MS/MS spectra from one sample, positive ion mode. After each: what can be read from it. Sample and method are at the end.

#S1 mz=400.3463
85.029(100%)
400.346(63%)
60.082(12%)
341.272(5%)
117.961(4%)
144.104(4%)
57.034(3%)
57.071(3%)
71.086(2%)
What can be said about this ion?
The ion is C23H46NO4+. Class: Fatty Acyls. tR 430 s.
Peak assignments: 60.082 C3H10N+; 85.029 C4H5O2+; 341.272 C20H37O4+ loss of C3H9N; 400.346 precursor

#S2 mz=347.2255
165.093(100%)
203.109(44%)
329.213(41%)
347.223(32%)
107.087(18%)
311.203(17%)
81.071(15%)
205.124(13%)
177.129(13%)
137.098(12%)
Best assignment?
C21H31O4+; most likely C21H30O4 as [M+H]+. No structure assigned. tR 435 s.
Peak assignments: 81.071 C6H9+; 107.087 C8H11+; 137.098 C9H13O+; 165.093 C10H13O2+; 177.129 C12H17O+; 203.109 C13H15O2+; 205.124 C13H17O2+; 311.203 C21H27O2+ loss of 2 H2O; 329.213 C21H29O3+ loss of H2O; 347.223 precursor
Candidates for C21H30O4 [M+H]+, with the chance of each: Cc1c(C)c2c(c(C)c1O)C=CC(C)(CCCC(C)CCC(=O)O)O2 (in silico), p=13%; none of these, p=87%

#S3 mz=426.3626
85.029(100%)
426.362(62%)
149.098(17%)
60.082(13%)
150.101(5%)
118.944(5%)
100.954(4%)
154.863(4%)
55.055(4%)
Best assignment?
The ion is C25H48NO4+. tR 435 s.
Peak assignments: 60.082 C3H10N+; 85.029 C4H5O2+; 149.098 C10H13O+; 426.362 precursor

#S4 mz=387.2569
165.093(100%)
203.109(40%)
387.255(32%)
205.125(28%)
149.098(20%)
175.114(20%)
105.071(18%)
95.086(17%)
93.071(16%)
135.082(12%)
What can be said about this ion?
C24H35O4+; most likely C24H34O4 as [M+H]+. No structure assigned. tR 440 s.
Peak assignments: 93.071 C7H9+; 95.086 C7H11+; 105.071 C8H9+; 135.082 C9H11O+; 149.098 C10H13O+; 165.093 C10H13O2+; 175.114 C12H15O+; 203.109 C13H15O2+; 205.125 C13H17O2+; 387.255 precursor
Candidates for C24H34O4 [M+H]+, with the chance of each: 9'-Carboxy-alpha-tocotrienol, CC(=CCCC1(C)CCc2c(C)c(O)c(C)c(C)c2O1)CCC=C(C)C(=O)O, p=49%; CC(=CCCC1(C)CCc2cc(O)cc(C)c2O1)CCC=C(C)CCC(=O)O, p=7%; none of these, p=44%

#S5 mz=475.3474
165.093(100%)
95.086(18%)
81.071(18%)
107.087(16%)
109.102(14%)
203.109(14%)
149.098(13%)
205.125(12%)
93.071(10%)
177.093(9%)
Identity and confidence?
The ion is C29H47O5+. Class: Prenol lipids. tR 449 s.
Peak assignments: 81.071 C6H9+; 93.071 C7H9+; 95.086 C7H11+; 107.087 C8H11+; 109.102 C8H13+; 149.098 C10H13O+; 165.093 C10H13O2+; 177.093 C11H13O2+; 203.109 C13H15O2+; 205.125 C13H17O2+

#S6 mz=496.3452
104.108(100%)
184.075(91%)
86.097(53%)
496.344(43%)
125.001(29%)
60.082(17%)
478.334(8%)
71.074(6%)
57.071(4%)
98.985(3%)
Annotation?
The ion is C24H51NO7P+. Class: Glycerophospholipids. tR 462 s.
Peak assignments: 57.071 C4H9+; 60.082 C3H10N+; 86.097 C5H12N+; 104.108 C5H14NO+; 125.001 C2H6O4P+; 478.334 C24H49NO6P+ loss of H2O; 496.344 precursor

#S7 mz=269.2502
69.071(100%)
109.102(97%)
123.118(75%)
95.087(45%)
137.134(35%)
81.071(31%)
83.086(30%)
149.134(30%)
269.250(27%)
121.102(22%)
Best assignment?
Best formula C17H32O2 as [M+H]+; not identified further. tR 465 s.
Peak assignments: 69.071 C5H9+; 81.071 C6H9+; 83.086 C6H11+; 95.087 C7H11+; 109.102 C8H13+; 121.102 C9H13+; 123.118 C9H15+; 137.134 C10H17+; 269.250 precursor

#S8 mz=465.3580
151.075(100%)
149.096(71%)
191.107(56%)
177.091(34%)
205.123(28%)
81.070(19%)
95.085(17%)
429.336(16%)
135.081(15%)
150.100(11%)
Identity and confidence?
C28H49O5+; most likely C28H48O5 as [M+H]+. No structure assigned. tR 472 s.
Peak assignments: 81.070 C6H9+; 95.085 C7H11+; 135.081 C9H11O+; 149.096 C10H13O+; 151.075 C9H11O2+; 177.091 C11H13O2+; 191.107 C12H15O2+; 205.123 C13H17O2+; 429.336 C28H45O3+ loss of 2 H2O
Candidates for C28H48O5 [M+H]+, with the chance of each: Cc1c(O)cc2c(c1C)OC(C)(CCCC(C)CCCC(C)(O)CCC(O)C(C)(C)O)CC2 (in silico), p=13%; Cc1cc(O)c(C)c(CCC(C)(O)CCCC(C)CCCC(C)CCCC(C)C(=O)O)c1O (in silico), p=3%; none of these, p=84%

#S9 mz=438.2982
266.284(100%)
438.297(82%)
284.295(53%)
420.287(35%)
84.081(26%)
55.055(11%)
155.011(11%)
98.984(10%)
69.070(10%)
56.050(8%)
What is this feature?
Tentative: LPE O-16:1 (C21H44NO6P, [M+H]+). Class: ether lysophosphatidylethanolamine. tR 472 s.
Peak assignments: 84.081 C5H10N+; 98.984 H4O4P+; 155.011 C3H8O5P+; 266.284 C18H36N+; 284.295 C18H38NO+; 420.287 C21H43NO5P+ loss of H2O; 438.297 precursor

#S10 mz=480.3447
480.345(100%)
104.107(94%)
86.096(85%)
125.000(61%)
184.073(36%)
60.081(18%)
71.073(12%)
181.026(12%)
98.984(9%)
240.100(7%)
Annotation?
The ion is C24H51NO6P+. Class: Glycerophospholipids. tR 474 s.
Peak assignments: 60.081 C3H10N+; 86.096 C5H12N+; 98.984 H4O4P+; 104.107 C5H14NO+; 125.000 C2H6O4P+; 181.026 C5H10O5P+; 184.073 C5H15NO4P+; 480.345 precursor

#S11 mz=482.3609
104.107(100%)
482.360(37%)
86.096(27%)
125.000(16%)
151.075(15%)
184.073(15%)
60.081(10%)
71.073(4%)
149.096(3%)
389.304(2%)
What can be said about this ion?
Lipid LPC O-16:0 (C24H52NO6P, [M+H]+), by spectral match. The spectrum gives chain length, not branching or attachment site. (ether lysophosphatidylcholine). tR 475 s.
Peak assignments: 60.081 C3H10N+; 86.096 C5H12N+; 104.107 C5H14NO+; 125.000 C2H6O4P+; 184.073 C5H15NO4P+; 482.360 precursor

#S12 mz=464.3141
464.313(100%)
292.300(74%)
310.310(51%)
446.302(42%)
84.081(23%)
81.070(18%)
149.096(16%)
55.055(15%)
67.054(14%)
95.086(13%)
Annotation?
Tentative: LPE O-18:2 (C23H46NO6P, [M+H]+). Belongs to ether lysophosphatidylethanolamine. tR 482 s.
Peak assignments: 81.070 C6H9+; 84.081 C5H10N+; 95.086 C7H11+; 292.300 C20H38N+; 310.310 C20H40NO+; 446.302 C23H45NO5P+ loss of H2O; 464.313 precursor

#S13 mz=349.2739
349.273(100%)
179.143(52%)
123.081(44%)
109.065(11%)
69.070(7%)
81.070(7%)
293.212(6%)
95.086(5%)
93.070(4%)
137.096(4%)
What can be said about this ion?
The ion is C22H37O3+. Class: Fatty Acyls. tR 482 s.
Peak assignments: 69.070 C5H9+; 81.070 C6H9+; 93.070 C7H9+; 95.086 C7H11+; 109.065 C7H9O+; 123.081 C8H11O+; 137.096 C9H13O+; 179.143 C12H19O+; 293.212 C18H29O3+ loss of C4H8; 349.273 precursor

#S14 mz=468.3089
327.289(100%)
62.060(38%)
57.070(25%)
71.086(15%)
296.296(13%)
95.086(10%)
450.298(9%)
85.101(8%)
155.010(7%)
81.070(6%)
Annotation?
Level 3: LPE 17:0 | C22H46NO7P | [M+H]+. tR 482 s.
Peak assignments: 57.070 C4H9+; 62.060 C2H8NO+; 71.086 C5H11+; 81.070 C6H9+; 85.101 C6H13+; 95.086 C7H11+; 155.010 C3H8O5P+; 296.296 C19H38NO+; 327.289 C20H39O3+; 450.298 C22H45NO6P+ loss of H2O

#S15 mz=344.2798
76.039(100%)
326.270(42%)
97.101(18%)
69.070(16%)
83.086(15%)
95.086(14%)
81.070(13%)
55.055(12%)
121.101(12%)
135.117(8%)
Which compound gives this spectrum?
The ion is C19H38NO4+. tR 486 s.
Peak assignments: 55.055 C4H7+; 69.070 C5H9+; 76.039 C2H6NO2+; 81.070 C6H9+; 83.086 C6H11+; 95.086 C7H11+; 97.101 C7H13+; 121.101 C9H13+; 135.117 C10H15+; 326.270 C19H36NO3+ loss of H2O

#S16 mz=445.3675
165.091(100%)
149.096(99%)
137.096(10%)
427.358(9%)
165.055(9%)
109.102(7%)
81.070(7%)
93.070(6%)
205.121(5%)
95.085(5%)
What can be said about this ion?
The ion is C29H49O3+. Class: Prenol lipids. Possibly formed in the source. tR 487 s.
Peak assignments: 81.070 C6H9+; 93.070 C7H9+; 95.085 C7H11+; 109.102 C8H13+; 137.096 C9H13O+; 149.096 C10H13O+; 165.055 C9H9O3+; 165.091 C10H13O2+; 205.121 C13H17O2+; 427.358 C29H47O2+ loss of H2O

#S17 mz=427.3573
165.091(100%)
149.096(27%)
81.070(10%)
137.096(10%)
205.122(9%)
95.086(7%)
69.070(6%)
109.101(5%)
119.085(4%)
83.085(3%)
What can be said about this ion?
The ion is C29H47O2+. Class: Prenol lipids. Possibly formed in the source. tR 487 s.
Peak assignments: 69.070 C5H9+; 81.070 C6H9+; 95.086 C7H11+; 109.101 C8H13+; 119.085 C9H11+; 137.096 C9H13O+; 149.096 C10H13O+; 165.091 C10H13O2+; 205.122 C13H17O2+

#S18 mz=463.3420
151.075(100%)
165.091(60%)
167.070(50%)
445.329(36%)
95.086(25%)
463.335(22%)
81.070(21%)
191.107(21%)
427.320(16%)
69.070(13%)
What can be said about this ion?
The ion is C28H47O5+. Class: Prenol lipids. tR 495 s.
Peak assignments: 69.070 C5H9+; 81.070 C6H9+; 95.086 C7H11+; 151.075 C9H11O2+; 165.091 C10H13O2+; 167.070 C9H11O3+; 191.107 C12H15O2+; 427.320 C28H43O3+ loss of 2 H2O; 445.329 C28H45O4+ loss of H2O

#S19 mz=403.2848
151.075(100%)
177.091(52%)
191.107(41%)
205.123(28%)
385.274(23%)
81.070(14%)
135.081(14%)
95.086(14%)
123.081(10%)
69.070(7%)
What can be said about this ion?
The ion is C25H39O4+. Class: Prenol lipids. tR 498 s.
Peak assignments: 69.070 C5H9+; 81.070 C6H9+; 95.086 C7H11+; 123.081 C8H11O+; 135.081 C9H11O+; 151.075 C9H11O2+; 177.091 C11H13O2+; 191.107 C12H15O2+; 205.123 C13H17O2+; 385.274 C25H37O3+ loss of H2O

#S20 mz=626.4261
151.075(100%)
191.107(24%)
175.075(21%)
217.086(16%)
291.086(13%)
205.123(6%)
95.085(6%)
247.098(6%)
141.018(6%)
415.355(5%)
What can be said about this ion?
C34H60NO9+; most likely C34H56O9 as [M+NH4]+. No structure assigned. Class: Prenol lipids. tR 499 s.
Peak assignments: 95.085 C7H11+; 141.018 C6H5O4+; 151.075 C9H11O2+; 175.075 C11H11O2+; 191.107 C12H15O2+; 205.123 C13H17O2+; 217.086 C13H13O3+; 247.098 C14H15O4+; 291.086 C15H15O6+; 415.355 C28H47O2+

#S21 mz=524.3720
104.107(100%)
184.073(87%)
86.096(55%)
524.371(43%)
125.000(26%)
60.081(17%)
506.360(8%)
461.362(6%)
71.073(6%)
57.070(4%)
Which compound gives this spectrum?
Fragments are those of a lysophosphatidylcholine. Mass fits LPC 18:0, C26H54NO7P, as [M+H]+. tR 500 s.
Peak assignments: 60.081 C3H10N+; 86.096 C5H12N+; 104.107 C5H14NO+; 125.000 C2H6O4P+; 184.073 C5H15NO4P+; 506.360 C26H53NO6P+ loss of H2O; 524.371 precursor

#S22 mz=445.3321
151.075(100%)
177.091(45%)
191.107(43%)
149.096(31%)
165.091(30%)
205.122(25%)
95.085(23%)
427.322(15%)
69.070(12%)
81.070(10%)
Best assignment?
The ion is C28H45O4+. Class: Prenol lipids. tR 505 s.
Peak assignments: 69.070 C5H9+; 81.070 C6H9+; 95.085 C7H11+; 149.096 C10H13O+; 151.075 C9H11O2+; 165.091 C10H13O2+; 177.091 C11H13O2+; 191.107 C12H15O2+; 205.122 C13H17O2+; 427.322 C28H43O3+ loss of H2O

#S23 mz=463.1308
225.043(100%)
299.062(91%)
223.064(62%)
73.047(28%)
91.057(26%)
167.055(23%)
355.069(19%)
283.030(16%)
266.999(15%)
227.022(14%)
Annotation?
The ion is C23H22F3N2O3S+. tR 509 s.
Peak assignments: 73.047 C4H6F+

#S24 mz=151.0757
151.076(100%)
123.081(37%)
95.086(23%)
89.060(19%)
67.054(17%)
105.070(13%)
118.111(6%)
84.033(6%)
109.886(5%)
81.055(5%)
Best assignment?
The ion is C9H11O2+. Possibly formed in the source. tR 510 s.
Peak assignments: 67.054 C5H7+ loss of C4H4O2; 95.086 C7H11+ loss of C2O2; 105.070 C8H9+ loss of CH2O2; 123.081 C8H11O+ loss of CO; 151.076 precursor

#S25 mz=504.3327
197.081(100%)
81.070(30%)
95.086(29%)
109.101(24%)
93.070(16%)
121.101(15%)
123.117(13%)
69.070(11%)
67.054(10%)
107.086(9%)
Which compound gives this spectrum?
C29H46NO6+; most likely C29H42O6 as [M+NH4]+. No structure assigned. tR 513 s.
Peak assignments: 67.054 C5H7+; 69.070 C5H9+; 81.070 C6H9+; 93.070 C7H9+; 95.086 C7H11+; 107.086 C8H11+; 109.101 C8H13+; 121.101 C9H13+; 123.117 C9H15+; 197.081 C10H13O4+

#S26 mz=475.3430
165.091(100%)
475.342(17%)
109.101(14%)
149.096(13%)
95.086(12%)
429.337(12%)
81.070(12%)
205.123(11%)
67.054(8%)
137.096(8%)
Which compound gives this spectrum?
The ion is C29H47O5+. tR 520 s.
Peak assignments: 67.054 C5H7+; 81.070 C6H9+; 95.086 C7H11+; 109.101 C8H13+; 137.096 C9H13O+; 149.096 C10H13O+; 165.091 C10H13O2+; 205.123 C13H17O2+; 429.337 C28H45O3+ loss of CH2O2; 475.342 precursor

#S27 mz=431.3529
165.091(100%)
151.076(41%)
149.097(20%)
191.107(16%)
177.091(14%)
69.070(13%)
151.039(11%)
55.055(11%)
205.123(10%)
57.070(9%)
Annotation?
The ion is C28H47O3+. Class: Prenol lipids. tR 522 s.
Peak assignments: 55.055 C4H7+; 57.070 C4H9+; 69.070 C5H9+; 149.097 C10H13O+; 151.039 C8H7O3+; 151.076 C9H11O2+; 165.091 C10H13O2+; 177.091 C11H13O2+; 191.107 C12H15O2+; 205.123 C13H17O2+

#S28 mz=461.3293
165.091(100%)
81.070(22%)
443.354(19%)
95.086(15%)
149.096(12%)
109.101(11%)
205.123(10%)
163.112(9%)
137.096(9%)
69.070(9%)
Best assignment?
The ion is C28H45O5+. tR 525 s.
Peak assignments: 69.070 C5H9+; 81.070 C6H9+; 95.086 C7H11+; 109.101 C8H13+; 137.096 C9H13O+; 149.096 C10H13O+; 163.112 C11H15O+; 165.091 C10H13O2+; 205.123 C13H17O2+
Candidates for C28H44O5 [M+H]+, with the chance of each: Cc1c(C)c2c(c(C)c1OC(=O)CCC(=O)O)CCC(C)(CCCC(C)CCCC(C)C)O2, p=10%; Cc1c(C)c2c(c(C)c1O)CCC(C)(CCCC(C)CCCC(C)CCCC(=O)C(=O)O)O2 (in silico), p=4%; Cc1c(C)c(C(CC(=O)O)C(=O)O)c(C)c2c1OC(C)(CCCC(C)CCCC(C)C)CC2, p=4%; none of these, p=82%

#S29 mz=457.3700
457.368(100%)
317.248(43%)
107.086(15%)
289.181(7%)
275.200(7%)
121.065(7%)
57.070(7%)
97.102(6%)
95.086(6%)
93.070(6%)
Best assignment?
The ion is C30H49O3+. tR 534 s.
Peak assignments: 57.070 C4H9+; 93.070 C7H9+; 95.086 C7H11+; 97.102 C7H13+; 107.086 C8H11+; 121.065 C8H9O+; 275.200 C18H27O2+; 289.181 C18H25O3+; 317.248 C21H33O2+; 457.368 precursor

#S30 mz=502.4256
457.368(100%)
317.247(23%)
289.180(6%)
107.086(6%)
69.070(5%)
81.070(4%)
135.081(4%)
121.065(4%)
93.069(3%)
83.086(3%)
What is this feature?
The ion is C32H56NO3+. tR 534 s.
Peak assignments: 69.070 C5H9+; 107.086 C8H11+; 289.180 C18H25O3+; 317.247 C21H33O2+; 457.368 C30H49O3+ loss of C2H7N

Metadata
Species: Mus musculus
Mass spectrometer: Q Exactive
Project: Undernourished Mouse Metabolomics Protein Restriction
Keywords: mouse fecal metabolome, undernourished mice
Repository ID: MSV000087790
